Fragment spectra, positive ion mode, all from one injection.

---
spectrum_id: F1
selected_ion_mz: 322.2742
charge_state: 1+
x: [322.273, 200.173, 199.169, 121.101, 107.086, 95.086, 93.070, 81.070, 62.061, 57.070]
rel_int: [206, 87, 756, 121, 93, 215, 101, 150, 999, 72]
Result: N-acylethanolamine; NAE 18:3; C20H35NO2; [M+H]+. The chain is known only by its carbons and double bonds. It comes off at 276 s.
Fragment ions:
  57.070: C4H9+
  62.061: C2H8NO+
  81.070: C6H9+
  93.070: C7H9+
  95.086: C7H11+
  107.086: C8H11+
  121.101: C9H13+
  199.169: C12H23O2+
  322.273: C20H36NO2+ (precursor)

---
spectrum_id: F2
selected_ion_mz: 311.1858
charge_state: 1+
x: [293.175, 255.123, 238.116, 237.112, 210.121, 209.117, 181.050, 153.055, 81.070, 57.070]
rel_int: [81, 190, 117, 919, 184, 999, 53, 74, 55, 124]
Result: Tentative composition C17H27O5+. (p = 0.89). It comes off at 263 s.
Fragment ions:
  57.070: C4H9+
  81.070: C6H9+
  153.055: C8H9O3+
  181.050: C9H9O4+
  209.117: C12H17O3+
  237.112: C13H17O4+
  255.123: C13H19O5+
  293.175: C17H25O4+

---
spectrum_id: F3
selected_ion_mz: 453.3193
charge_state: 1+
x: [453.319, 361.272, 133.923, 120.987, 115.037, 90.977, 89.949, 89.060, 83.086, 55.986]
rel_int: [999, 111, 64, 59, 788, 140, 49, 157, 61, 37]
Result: C24H46NaO6+; most likely C24H46O6 as [M+Na]+. No structure assigned. (p = 0.91). It comes off at 324 s.
Fragment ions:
  83.086: C6H11+
  115.037: C3H8NaO3+
  361.272: C21H38NaO3+
  453.319: C24H46NaO6+ (precursor)

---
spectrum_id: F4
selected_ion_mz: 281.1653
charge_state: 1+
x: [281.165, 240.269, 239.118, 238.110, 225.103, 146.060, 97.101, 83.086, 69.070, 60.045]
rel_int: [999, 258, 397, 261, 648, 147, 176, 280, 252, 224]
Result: Ion formula C18H21N2O+; adduct and structure open. (p = 0.90). It comes off at 490 s.
Fragment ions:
  60.045: C2H6NO+
  69.070: C5H9+
  83.086: C6H11+
  97.101: C7H13+
  146.060: C9H8NO+
  225.103: C14H13N2O+
  238.110: C15H14N2O+•
  239.118: C15H15N2O+
  281.165: C18H21N2O+ (precursor)

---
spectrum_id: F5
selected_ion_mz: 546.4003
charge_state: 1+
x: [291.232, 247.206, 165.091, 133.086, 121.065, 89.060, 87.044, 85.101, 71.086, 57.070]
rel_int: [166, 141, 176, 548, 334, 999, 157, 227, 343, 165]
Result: C29H56NO8+; most likely C29H52O8 as [M+NH4]+. No structure assigned. Likely class: Phenol ethers. (p = 0.95). It comes off at 341 s.
Possible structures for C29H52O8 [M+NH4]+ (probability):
  CCCCCCCCCc1ccc(OCCOCCOCCOCCOCCOCCOCCO)cc1: 0.49
  CCCCCCC(C)(C)c1ccc(OCCOCCOCCOCCOCCOCCOCCO)cc1: 0.06
  CCC(C)CCC(CC)c1ccc(OCCOCCOCCOCCOCCOCCOCCO)cc1: 0.05
  CC(C)CCCCCCc1ccc(OCCOCCOCCOCCOCCOCCOCCO)cc1: 0.03
  other: 0.37
Fragment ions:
  57.070: C4H9+
  71.086: C5H11+
  85.101: C6H13+
  87.044: C4H7O2+
  121.065: C8H9O+
  165.091: C10H13O2+
  247.206: C17H27O+
  291.232: C19H31O2+

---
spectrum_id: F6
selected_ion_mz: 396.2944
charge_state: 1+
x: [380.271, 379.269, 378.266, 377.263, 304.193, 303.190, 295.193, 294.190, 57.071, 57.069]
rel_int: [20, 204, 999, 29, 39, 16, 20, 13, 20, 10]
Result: No annotation. It comes off at 271 s.

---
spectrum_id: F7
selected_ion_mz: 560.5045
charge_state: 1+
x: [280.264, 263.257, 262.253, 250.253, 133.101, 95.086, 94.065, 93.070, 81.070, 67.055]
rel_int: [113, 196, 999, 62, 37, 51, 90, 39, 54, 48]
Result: C36H66NO3+; most likely C36H65NO3 as [M+H]+. No structure assigned. Likely class: Sphingolipids. (p = 0.94). It comes off at 481 s.
Fragment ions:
  67.055: C5H7+
  81.070: C6H9+
  94.065: C6H8N+
  95.086: C7H11+
  250.253: C17H32N+
  262.253: C18H32N+
  280.264: C18H34NO+

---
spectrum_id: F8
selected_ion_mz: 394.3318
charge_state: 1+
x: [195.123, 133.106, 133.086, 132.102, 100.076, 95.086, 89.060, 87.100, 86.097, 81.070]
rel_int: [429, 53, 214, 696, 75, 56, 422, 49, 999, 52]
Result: C24H44NO3+; most likely C24H43NO3 as [M+H]+. No structure assigned. Likely class: Carboxylic acids and derivatives. (p = 0.96). It comes off at 388 s.
Fragment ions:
  81.070: C6H9+
  86.097: C5H12N+
  95.086: C7H11+
  100.076: C5H10NO+
  132.102: C6H14NO2+

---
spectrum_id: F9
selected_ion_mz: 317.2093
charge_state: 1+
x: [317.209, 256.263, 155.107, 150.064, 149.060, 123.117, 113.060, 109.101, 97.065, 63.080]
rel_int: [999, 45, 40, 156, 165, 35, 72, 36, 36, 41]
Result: Ion formula C18H30NaO3+; adduct and structure open. Another ion of the same compound would help confirm this. (p = 0.98). It comes off at 324 s.
Fragment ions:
  97.065: C6H9O+
  109.101: C8H13+
  113.060: C6H9O2+
  123.117: C9H15+
  149.060: C9H9O2+
  155.107: C9H15O2+
  317.209: C18H30NaO3+ (precursor)

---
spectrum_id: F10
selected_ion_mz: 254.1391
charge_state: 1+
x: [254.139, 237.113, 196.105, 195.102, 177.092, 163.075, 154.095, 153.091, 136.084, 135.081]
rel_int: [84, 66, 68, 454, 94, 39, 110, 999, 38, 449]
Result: C13H20NO4+; most likely C13H16O4 as [M+NH4]+. No structure assigned. Likely class: Phenol esters. (p = 0.98). It comes off at 260 s.
Fragment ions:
  135.081: C9H11O+
  153.091: C9H13O2+
  177.092: C11H13O2+
  195.102: C11H15O3+
  237.113: C13H17O4+
  254.139: C13H20NO4+ (precursor)

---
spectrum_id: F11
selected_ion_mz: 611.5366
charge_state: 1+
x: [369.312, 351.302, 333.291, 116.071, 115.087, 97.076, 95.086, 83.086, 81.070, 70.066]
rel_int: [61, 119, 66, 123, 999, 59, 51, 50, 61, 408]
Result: C36H71N2O5+; most likely C36H70N2O5 as [M+H]+. No structure assigned. Likely class: Carboxylic acids and derivatives. (p = 0.95). It comes off at 408 s.
Possible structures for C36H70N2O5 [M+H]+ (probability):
  CCCCCCCCCCCCCC(CC(=O)NC(CCCN)C(=O)O)OC(=O)CCCCCCCCCCCC(C)C (in silico): 0.08
  CC(C)CCCCCCCCCCCC(=O)OC(CCCCCCCCCCC(C)C)CC(=O)NC(CCCN)C(=O)O (in silico): 0.03
  other: 0.89
Fragment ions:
  70.066: C4H8N+
  81.070: C6H9+
  83.086: C6H11+
  95.086: C7H11+
  97.076: C5H9N2+
  115.087: C5H11N2O+
  116.071: C5H10NO2+
  333.291: C21H37N2O+
  351.302: C21H39N2O2+
  369.312: C21H41N2O3+

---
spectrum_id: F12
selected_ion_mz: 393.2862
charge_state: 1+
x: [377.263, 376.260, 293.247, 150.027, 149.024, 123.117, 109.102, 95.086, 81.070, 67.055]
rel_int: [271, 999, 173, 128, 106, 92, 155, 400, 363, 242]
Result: Tentative composition C21H37N4O3+. (p = 0.70). It comes off at 283 s.
Possible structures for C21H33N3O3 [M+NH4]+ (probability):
  CC(C)(C)C(=O)Nc1cc(NC(=O)C(C)(C)C)cc(NC(=O)C(C)(C)C)c1: 0.16
  other: 0.84
Fragment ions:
  67.055: C5H7+
  81.070: C6H9+
  95.086: C7H11+
  109.102: C8H13+
  123.117: C9H15+
  149.024: C8H5O3+
  293.247: C19H33O2+
  376.260: C21H34N3O3+

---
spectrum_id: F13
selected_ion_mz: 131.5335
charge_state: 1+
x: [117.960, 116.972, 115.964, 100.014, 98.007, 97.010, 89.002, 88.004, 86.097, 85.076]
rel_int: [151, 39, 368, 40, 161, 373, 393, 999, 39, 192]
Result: No annotation. It comes off at 470 s.

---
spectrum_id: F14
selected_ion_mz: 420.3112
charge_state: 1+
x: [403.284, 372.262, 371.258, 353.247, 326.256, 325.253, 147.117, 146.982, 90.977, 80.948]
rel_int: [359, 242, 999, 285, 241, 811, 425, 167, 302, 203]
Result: C25H42NO4+; most likely C25H38O4 as [M+NH4]+. No structure assigned. Likely class: Steroids and steroid derivatives. (p = 0.93). It comes off at 328 s.
Possible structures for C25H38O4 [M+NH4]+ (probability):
  COC(=O)CCC(C)C1CCC2C3CCC4CC(=O)CCC4(C)C3CC(=O)C12C: 0.32
  COC(=O)CCC(C)C1CCC2C3CCC4CC5CCC4(C)C3(O5)C(=O)CC12C: 0.05
  COC(=O)CCC(C)C1CCC2C3C(=O)CC4CCCCC4(C)C3CC(=O)C12C: 0.04
  COC(=O)CCC(C)C1CCC2C3C(=O)CC4CCCCC4(C)C3C(=O)CC12C: 0.03
  5beta-Cholanic acid 3,7-dione methyl ester, COC(=O)CCC(C)C1CCC2C3C(=O)CC4CC(=O)CCC4(C)C3CCC12C: 0.03
  other: 0.53
Fragment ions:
  147.117: C11H15+
  325.253: C23H33O+
  353.247: C24H33O2+
  371.258: C24H35O3+
  403.284: C25H39O4+

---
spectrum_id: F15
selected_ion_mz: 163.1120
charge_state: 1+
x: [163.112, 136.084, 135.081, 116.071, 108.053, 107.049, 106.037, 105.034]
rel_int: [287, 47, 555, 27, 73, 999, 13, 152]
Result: Ion formula C11H15O+; adduct and structure open. (p = 1.00). It comes off at 227 s.
Possible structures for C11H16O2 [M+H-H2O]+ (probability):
  1-(4-ethoxyphenyl)propan-1-ol, CCOc1ccc(C(O)CC)cc1: 0.18
  other: 0.82
Fragment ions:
  105.034: C7H5O+
  107.049: C7H7O+
  135.081: C9H11O+
  163.112: C11H15O+ (precursor)

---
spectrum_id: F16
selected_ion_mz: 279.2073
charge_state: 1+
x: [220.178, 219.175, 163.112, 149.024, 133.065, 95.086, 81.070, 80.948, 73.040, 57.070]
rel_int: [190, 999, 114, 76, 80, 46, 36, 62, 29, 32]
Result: C16H27N2O2+; most likely C16H26N2O2 as [M+H]+. No structure assigned. Likely class: Benzene and substituted derivatives. (p = 0.96). It comes off at 303 s.
Possible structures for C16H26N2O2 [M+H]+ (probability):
  (3,5-ditert-butyl-4-hydroxyphenyl)methylurea, CC(C)(C)c1cc(CNC(N)=O)cc(C(C)(C)C)c1O: 0.30
  CN(Cc1cc(C(C)(C)C)c(O)c(C(C)(C)C)c1)N=O (in silico): 0.09
  other: 0.61
Fragment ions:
  95.086: C7H11+
  133.065: C9H9O+
  163.112: C11H15O+
  219.175: C15H23O+

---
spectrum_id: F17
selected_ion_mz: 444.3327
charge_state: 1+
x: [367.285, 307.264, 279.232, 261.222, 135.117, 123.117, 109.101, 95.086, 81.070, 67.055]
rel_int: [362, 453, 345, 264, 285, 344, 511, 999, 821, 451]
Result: C24H46NO6+; most likely C24H42O6 as [M+NH4]+. No structure assigned. Likely class: Fatty Acyls. (p = 0.99). It comes off at 394 s.
Possible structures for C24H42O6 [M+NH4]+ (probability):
  CCCCCC=CCC(OC(C)=O)C(CCCCCCCC(=O)OCC)OC(C)=O (in silico): 0.15
  other: 0.85
Fragment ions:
  67.055: C5H7+
  81.070: C6H9+
  95.086: C7H11+
  109.101: C8H13+
  123.117: C9H15+
  135.117: C10H15+
  279.232: C18H31O2+
  307.264: C20H35O2+
  367.285: C22H39O4+

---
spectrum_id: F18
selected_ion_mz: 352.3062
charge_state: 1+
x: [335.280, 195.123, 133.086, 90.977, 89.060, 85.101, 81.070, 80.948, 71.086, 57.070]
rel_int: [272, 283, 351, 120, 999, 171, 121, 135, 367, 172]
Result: C18H42NO5+; most likely C18H38O5 as [M+NH4]+. No structure assigned. Likely class: Organooxygen compounds. (p = 0.96). It comes off at 314 s.
Possible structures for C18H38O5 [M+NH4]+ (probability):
  2-[2-[2-(2-decoxyethoxy)ethoxy]ethoxy]ethanol, CCCCCCCCCCOCCOCCOCCOCCO: 0.44
  2-[2-[2-[2-(8-methylnonoxy)ethoxy]ethoxy]ethoxy]ethanol, CC(C)CCCCCCCOCCOCCOCCOCCO: 0.04
  other: 0.52
Fragment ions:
  57.070: C4H9+
  71.086: C5H11+
  81.070: C6H9+
  85.101: C6H13+
  195.123: C8H19O5+
  335.280: C18H39O5+

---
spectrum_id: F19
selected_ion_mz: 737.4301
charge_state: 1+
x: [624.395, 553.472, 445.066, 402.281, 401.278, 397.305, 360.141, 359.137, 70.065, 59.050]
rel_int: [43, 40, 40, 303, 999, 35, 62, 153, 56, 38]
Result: Not annotated. It comes off at 229 s.

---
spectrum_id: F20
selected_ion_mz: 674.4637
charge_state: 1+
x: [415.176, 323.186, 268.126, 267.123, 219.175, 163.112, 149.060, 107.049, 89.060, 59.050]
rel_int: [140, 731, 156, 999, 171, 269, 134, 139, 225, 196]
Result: C39H64NO8+; most likely C39H60O8 as [M+NH4]+. No structure assigned. Likely class: Benzene and substituted derivatives. (p = 0.93). It comes off at 388 s.
Possible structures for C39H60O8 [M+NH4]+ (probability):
  CC(C)(C)c1cc(CCC(=O)OCC(CO)(CO)COC(=O)CCc2cc(C(C)(C)C)c(O)c(C(C)(C)C)c2)cc(C(C)(C)C)c1O: 0.60
  other: 0.40
Fragment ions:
  59.050: C3H7O+
  107.049: C7H7O+
  149.060: C9H9O2+
  163.112: C11H15O+
  219.175: C15H23O+
  267.123: C14H19O5+
  323.186: C18H27O5+

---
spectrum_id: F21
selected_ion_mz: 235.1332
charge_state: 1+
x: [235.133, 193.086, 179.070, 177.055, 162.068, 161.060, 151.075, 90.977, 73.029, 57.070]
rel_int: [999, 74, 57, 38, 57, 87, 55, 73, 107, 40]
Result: The ion is best explained as C14H19O3+. It comes off at 276 s.
Fragment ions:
  57.070: C4H9+
  73.029: C3H5O2+
  151.075: C9H11O2+
  161.060: C10H9O2+
  162.068: C10H10O2+•
  177.055: C10H9O3+
  179.070: C10H11O3+
  193.086: C11H13O3+
  235.133: C14H19O3+ (precursor)

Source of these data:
Source: Mus musculus
Acquired on: Q Exactive
Study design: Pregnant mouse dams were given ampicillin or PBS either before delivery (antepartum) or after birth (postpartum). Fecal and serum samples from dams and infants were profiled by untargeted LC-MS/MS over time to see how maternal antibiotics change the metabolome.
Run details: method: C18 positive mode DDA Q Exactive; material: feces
Dataset: Maternal Infant Mouse Antibiotics
MassIVE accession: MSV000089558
